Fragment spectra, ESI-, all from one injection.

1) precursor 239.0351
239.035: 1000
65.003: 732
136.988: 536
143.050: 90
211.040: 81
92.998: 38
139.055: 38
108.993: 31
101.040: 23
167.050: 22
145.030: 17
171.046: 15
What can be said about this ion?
Likely formula C14H8O4 ([M-H]-, ion C14H7O4-). Collision energy 27.5.
Assigned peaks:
  65.003 = C4HO-
  139.055 = C11H7- (C3O4 lost)
  211.040 = C13H7O3- (CO lost)
  239.035 = C14H7O4- (precursor)

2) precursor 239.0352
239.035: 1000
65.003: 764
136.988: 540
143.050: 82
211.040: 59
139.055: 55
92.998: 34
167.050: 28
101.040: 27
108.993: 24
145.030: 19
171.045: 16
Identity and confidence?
Likely formula C14H8O4 ([M-H]-, ion C14H7O4-). Collision energy 27.5.
Assigned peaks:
  65.003 = C4HO-
  139.055 = C11H7- (C3O4 lost)
  211.040 = C13H7O3- (CO lost)
  239.035 = C14H7O4- (precursor)

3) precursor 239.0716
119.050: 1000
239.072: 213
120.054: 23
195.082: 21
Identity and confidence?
Ion formula C15H11O3-; adduct and structure open. Collision energy 27.5.
Assigned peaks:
  119.050 = C8H7O-
  239.072 = C15H11O3- (precursor)

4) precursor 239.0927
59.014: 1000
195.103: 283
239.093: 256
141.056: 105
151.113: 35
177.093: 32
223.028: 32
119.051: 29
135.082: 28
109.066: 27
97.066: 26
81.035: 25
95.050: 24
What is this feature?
Level 3: related to the [M-H]- ion of 12-hydroxyjasmonic acid, O=C(O)CC1CCC(=O)C1CC=CCCO, with +O -H2 (+13.9793 Da). (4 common, 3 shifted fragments) So [M-H]- of C12H16O5. The formula is firmer than the structure. Collision energy 27.5.
Assigned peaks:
  59.014 = C2H3O2-
  81.035 = C5H5O-
  95.050 = C6H7O-
  97.066 = C6H9O-
  135.082 = C9H11O-
  151.113 = C10H15O- (C2O4 lost)
  177.093 = C11H13O2- (CH2O3 lost)
  195.103 = C11H15O3- (CO2 lost)
  239.093 = C12H15O5- (precursor)

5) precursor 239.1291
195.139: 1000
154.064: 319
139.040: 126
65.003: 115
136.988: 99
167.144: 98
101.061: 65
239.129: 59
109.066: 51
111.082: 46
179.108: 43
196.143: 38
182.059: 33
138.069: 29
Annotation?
Likely formula C13H20O4 ([M-H]-, ion C13H19O4-). Collision energy 27.5.
Candidates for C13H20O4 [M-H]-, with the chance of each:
  CC(C)CC(=O)C1=C(O)C(CC(C)C)OC1=O (7%)
  CC(C)(C)C(=O)C1(O)OC(=O)C=C1C(C)(C)C (in silico) (7%)
  none of these (86%)
Assigned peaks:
  65.003 = C4HO-
  101.061 = C5H9O2-
  109.066 = C7H9O-
  111.082 = C7H11O-
  139.040 = C7H7O3-
  154.064 = C8H10O3-•
  167.144 = C11H19O- (C2O3 lost)
  179.108 = C11H15O2- (C2H4O2 lost)
  195.139 = C12H19O2- (CO2 lost)
  239.129 = C13H19O4- (precursor)

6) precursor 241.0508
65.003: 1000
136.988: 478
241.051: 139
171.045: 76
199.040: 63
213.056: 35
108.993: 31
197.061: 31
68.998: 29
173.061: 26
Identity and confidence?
Likely formula C14H10O4 ([M-H]-, ion C14H9O4-). Collision energy 27.5.
Candidates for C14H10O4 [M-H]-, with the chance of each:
  O=C1CC(=O)C2=C1OC(c1ccccc1)CC2=O (in silico) (9%)
  4,6-dihydroxy-2-phenyl-1-benzofuran-3-one, O=C1c2c(O)cc(O)cc2OC1c1ccccc1 (3%)
  none of these (88%)
Assigned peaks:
  65.003 = C4HO-
  171.045 = C11H7O2- (C3H2O2 lost)
  199.040 = C12H7O3- (C2H2O lost)
  241.051 = C14H9O4- (precursor)

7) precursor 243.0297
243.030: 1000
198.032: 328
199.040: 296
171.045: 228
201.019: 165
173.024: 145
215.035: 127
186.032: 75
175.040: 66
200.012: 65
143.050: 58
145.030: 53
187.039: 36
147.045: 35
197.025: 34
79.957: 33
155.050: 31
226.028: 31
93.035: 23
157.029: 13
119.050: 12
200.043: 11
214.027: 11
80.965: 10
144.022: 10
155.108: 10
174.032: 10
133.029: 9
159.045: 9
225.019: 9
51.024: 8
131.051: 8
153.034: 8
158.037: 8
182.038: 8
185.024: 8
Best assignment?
Ion formula C13H7O5-; adduct and structure open. Collision energy 27.5.
Assigned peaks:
  143.050 = C10H7O- (C3O4 lost)
  145.030 = C9H5O2- (C4H2O3 lost)
  155.050 = C11H7O- (C2O4 lost)
  171.045 = C11H7O2- (C2O3 lost)
  186.032 = C11H6O3-•
  187.039 = C11H7O3- (C2O2 lost)
  199.040 = C12H7O3- (CO2 lost)
  215.035 = C12H7O4- (CO lost)
  243.030 = C13H7O5- (precursor)

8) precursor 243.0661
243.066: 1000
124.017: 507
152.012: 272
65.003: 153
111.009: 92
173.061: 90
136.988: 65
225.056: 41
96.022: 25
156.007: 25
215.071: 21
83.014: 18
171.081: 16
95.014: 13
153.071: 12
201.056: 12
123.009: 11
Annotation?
Level 3: related to the [M-H]- ion of Dihydrobaicalein, O=C1CC(c2ccccc2)Oc2cc(O)c(O)c(O)c21, with -CO (-27.9949 Da). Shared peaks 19, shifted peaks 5. That gives C14H12O4 ([M-H]-). The formula is firmer than the structure. Collision energy 27.5.
Assigned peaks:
  65.003 = C4HO-
  83.014 = C4H3O2-
  95.014 = C5H3O2-
  111.009 = C5H3O3-
  124.017 = C6H4O3-•
  152.012 = C7H4O4-•
  153.071 = C12H9- (C2H2O4 lost)
  171.081 = C12H11O- (C2O3 lost)
  173.061 = C11H9O2- (C3H2O2 lost)
  201.056 = C12H9O3- (C2H2O lost)
  215.071 = C13H11O3- (CO lost)
  225.056 = C14H9O3- (H2O lost)
  243.066 = C14H11O4- (precursor)

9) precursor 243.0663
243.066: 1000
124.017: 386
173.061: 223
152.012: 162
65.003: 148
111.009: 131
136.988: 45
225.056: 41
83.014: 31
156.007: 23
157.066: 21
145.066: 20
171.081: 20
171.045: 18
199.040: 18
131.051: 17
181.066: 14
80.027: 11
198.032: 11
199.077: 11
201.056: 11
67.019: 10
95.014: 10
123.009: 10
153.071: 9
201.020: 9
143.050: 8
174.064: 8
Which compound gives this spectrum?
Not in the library, but it fragments like Dihydrobaicalein (O=C1CC(c2ccccc2)Oc2cc(O)c(O)c(O)c21) offset by -27.9949 = -CO. 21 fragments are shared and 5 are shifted. Likely C14H12O4, observed as [M-H]-. The formula is firmer than the structure. Collision energy 27.5.
Assigned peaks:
  65.003 = C4HO-
  67.019 = C4H3O-
  83.014 = C4H3O2-
  95.014 = C5H3O2-
  111.009 = C5H3O3-
  124.017 = C6H4O3-•
  131.051 = C9H7O-
  143.050 = C10H7O-
  145.066 = C10H9O- (C4H2O3 lost)
  152.012 = C7H4O4-•
  153.071 = C12H9- (C2H2O4 lost)
  157.066 = C11H9O- (C3H2O3 lost)
  171.045 = C11H7O2- (C3H4O2 lost)
  171.081 = C12H11O- (C2O3 lost)
  173.061 = C11H9O2- (C3H2O2 lost)
  181.066 = C13H9O- (CH2O3 lost)
  201.056 = C12H9O3- (C2H2O lost)
  225.056 = C14H9O3- (H2O lost)
  243.066 = C14H11O4- (precursor)

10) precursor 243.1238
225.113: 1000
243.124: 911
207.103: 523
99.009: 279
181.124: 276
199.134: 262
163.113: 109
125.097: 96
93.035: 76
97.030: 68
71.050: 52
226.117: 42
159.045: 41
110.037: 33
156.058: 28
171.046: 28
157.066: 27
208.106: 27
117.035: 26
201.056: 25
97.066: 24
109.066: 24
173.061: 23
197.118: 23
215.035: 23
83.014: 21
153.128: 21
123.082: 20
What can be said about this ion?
C12H20O5, seen as [M-H]-. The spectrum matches 4-Oxododecanedioic acid, O=C(O)CCCCCCCC(=O)CCC(=O)O (MSI level 2). In shorthand, FA 12:2;O3. Regioisomers cannot be ruled out by MS2. Collision energy 27.5.
Assigned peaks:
  71.050 = C4H7O-
  97.030 = C5H5O2-
  97.066 = C6H9O-
  99.009 = C4H3O3- (piece *C(=O)CCC(=O)O)
  109.066 = C7H9O-
  123.082 = C8H11O-
  125.097 = C8H13O-
  163.113 = C11H15O- (CH4O4 lost)
  181.124 = C11H17O2- (CH2O3 lost)
  197.118 = C11H17O3- (CH2O2 lost)
  199.134 = C11H19O3- (CO2 lost)
  207.103 = C12H15O3- (2 H2O lost)
  225.113 = C12H17O4- (H2O lost)
  243.124 = C12H19O5- (precursor)

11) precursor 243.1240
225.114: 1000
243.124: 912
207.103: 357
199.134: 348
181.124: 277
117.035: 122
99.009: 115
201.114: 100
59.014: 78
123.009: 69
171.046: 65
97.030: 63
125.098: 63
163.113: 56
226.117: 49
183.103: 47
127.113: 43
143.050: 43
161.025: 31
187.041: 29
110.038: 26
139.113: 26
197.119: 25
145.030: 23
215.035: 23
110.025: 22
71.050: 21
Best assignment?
C12H20O5, [M-H]-: 4-Oxododecanedioic acid or an isomer (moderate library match). O=C(O)CCCCCCCC(=O)CCC(=O)O In shorthand, FA 12:2;O3. Collision energy 27.5.
Assigned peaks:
  59.014 = C2H3O2-
  71.050 = C4H7O-
  97.030 = C5H5O2-
  99.009 = C4H3O3-
  125.098 = C8H13O-
  163.113 = C11H15O- (CH4O4 lost)
  181.124 = C11H17O2- (CH2O3 lost)
  183.103 = C10H15O3- (C2H4O2 lost)
  197.119 = C11H17O3- (CH2O2 lost)
  199.134 = C11H19O3- (CO2 lost)
  201.114 = C10H17O4- (C2H2O lost)
  207.103 = C12H15O3- (2 H2O lost)
  225.114 = C12H17O4- (H2O lost)
  243.124 = C12H19O5- (precursor)

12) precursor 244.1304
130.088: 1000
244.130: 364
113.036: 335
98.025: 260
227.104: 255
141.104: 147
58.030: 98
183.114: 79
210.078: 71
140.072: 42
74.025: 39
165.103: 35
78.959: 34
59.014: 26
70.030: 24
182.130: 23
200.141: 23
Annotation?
Ion formula C10H18N3O4-; adduct and structure open. Class: Carboxylic acids and derivatives. Collision energy 27.5.
Assigned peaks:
  58.030 = C2H4NO-
  98.025 = C4H4NO2-
  113.036 = C4H5N2O2-
  130.088 = C6H12NO2-
  140.072 = C7H10NO2-
  141.104 = C7H13N2O-
  183.114 = C9H15N2O2- (CH3NO2 lost)
  227.104 = C10H15N2O4- (NH3 lost)
  244.130 = C10H18N3O4- (precursor)

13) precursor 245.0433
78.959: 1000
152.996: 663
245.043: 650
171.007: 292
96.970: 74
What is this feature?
Ion formula C6H14O8P-; adduct and structure open. Collision energy 27.5.
Assigned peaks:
  78.959 = O3P-
  96.970 = H2O4P-
  152.996 = C3H6O5P- (C3H8O3 lost)
  171.007 = C3H8O6P- (C3H6O2 lost)
  245.043 = C6H14O8P- (precursor)

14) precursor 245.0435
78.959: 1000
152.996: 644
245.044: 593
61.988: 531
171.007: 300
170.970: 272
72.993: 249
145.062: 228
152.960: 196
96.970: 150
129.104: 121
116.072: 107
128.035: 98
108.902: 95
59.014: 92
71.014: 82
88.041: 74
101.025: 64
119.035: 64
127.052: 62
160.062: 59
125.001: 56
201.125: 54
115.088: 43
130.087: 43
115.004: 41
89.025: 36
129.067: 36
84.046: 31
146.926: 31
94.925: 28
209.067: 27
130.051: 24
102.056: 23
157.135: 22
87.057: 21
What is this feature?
Ion formula C6H14O8P-; adduct and structure open. Collision energy 27.5.
Assigned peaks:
  59.014 = C2H3O2-
  71.014 = C3H3O2-
  72.993 = C2HO3-
  78.959 = O3P-
  96.970 = H2O4P-
  101.025 = C4H5O3-
  115.004 = C4H3O4-
  119.035 = C4H7O4-
  125.001 = C2H6O4P-
  152.996 = C3H6O5P- (C3H8O3 lost)
  170.970 = C2H4O7P- (C4H10O lost)
  171.007 = C3H8O6P- (C3H6O2 lost)
  245.044 = C6H14O8P- (precursor)

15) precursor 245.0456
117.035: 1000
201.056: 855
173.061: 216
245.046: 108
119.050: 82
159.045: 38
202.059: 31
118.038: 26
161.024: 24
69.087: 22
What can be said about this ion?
Likely formula C13H10O5 ([M-H]-, ion C13H9O5-). Collision energy 27.5.
Assigned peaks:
  117.035 = C8H5O-
  173.061 = C11H9O2- (C2O3 lost)
  201.056 = C12H9O3- (CO2 lost)
  245.046 = C13H9O5- (precursor)

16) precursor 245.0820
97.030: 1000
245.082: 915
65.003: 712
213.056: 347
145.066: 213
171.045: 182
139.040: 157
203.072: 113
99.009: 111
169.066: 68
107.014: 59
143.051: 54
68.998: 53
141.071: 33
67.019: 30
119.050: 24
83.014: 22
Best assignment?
Ion formula C14H13O4-; adduct and structure open. Collision energy 27.5.
Assigned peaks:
  65.003 = C4HO-
  68.998 = C3HO2-
  97.030 = C5H5O2-
  99.009 = C4H3O3-
  139.040 = C7H7O3-
  143.051 = C10H7O-
  145.066 = C10H9O-
  169.066 = C12H9O- (C2H4O3 lost)
  171.045 = C11H7O2- (C3H6O2 lost)
  203.072 = C12H11O3- (C2H2O lost)
  213.056 = C13H9O3- (CH4O lost)
  245.082 = C14H13O4- (precursor)

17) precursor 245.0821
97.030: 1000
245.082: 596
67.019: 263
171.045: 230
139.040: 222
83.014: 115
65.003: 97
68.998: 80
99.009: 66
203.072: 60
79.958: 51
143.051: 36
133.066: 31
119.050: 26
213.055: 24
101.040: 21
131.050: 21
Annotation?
Ion formula C14H13O4-; adduct and structure open. Collision energy 27.5.
Assigned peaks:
  65.003 = C4HO-
  67.019 = C4H3O-
  68.998 = C3HO2-
  83.014 = C4H3O2-
  97.030 = C5H5O2-
  99.009 = C4H3O3-
  139.040 = C7H7O3-
  171.045 = C11H7O2- (C3H6O2 lost)
  203.072 = C12H11O3- (C2H2O lost)
  245.082 = C14H13O4- (precursor)

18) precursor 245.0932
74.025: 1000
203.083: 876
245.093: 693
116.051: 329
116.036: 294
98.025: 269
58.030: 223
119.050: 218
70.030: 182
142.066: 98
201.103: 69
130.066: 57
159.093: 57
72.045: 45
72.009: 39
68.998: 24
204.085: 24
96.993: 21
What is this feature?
Neutral formula C13H14N2O3 ([M-H]-); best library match N-Acetyltryptophan, SMILES CC(=O)NC(Cc1c[nH]c2ccccc12)C(=O)O. Collision energy 27.5.
Assigned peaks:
  58.030 = C2H4NO-
  70.030 = C3H4NO-
  72.009 = C2H2NO2-
  72.045 = C3H6NO-
  74.025 = C2H4NO2- glycinate
  98.025 = C4H4NO2-
  116.036 = C4H6NO3- (piece *C(NC(C)=O)C(=O)O)
  116.051 = C8H6N- (piece *c1c[nH]c2ccccc12)
  130.066 = C9H8N- (piece *Cc1c[nH]c2ccccc12)
  142.066 = C10H8N-
  159.093 = C10H11N2- (C3H2O3 lost)
  201.103 = C12H13N2O- (CO2 lost)
  203.083 = C11H11N2O2- (C2H2O lost)
  245.093 = C13H13N2O3- (precursor)

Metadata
Source given for the study: Scutellaria barbata
Mass spectrometer: Q Exactive
Dataset: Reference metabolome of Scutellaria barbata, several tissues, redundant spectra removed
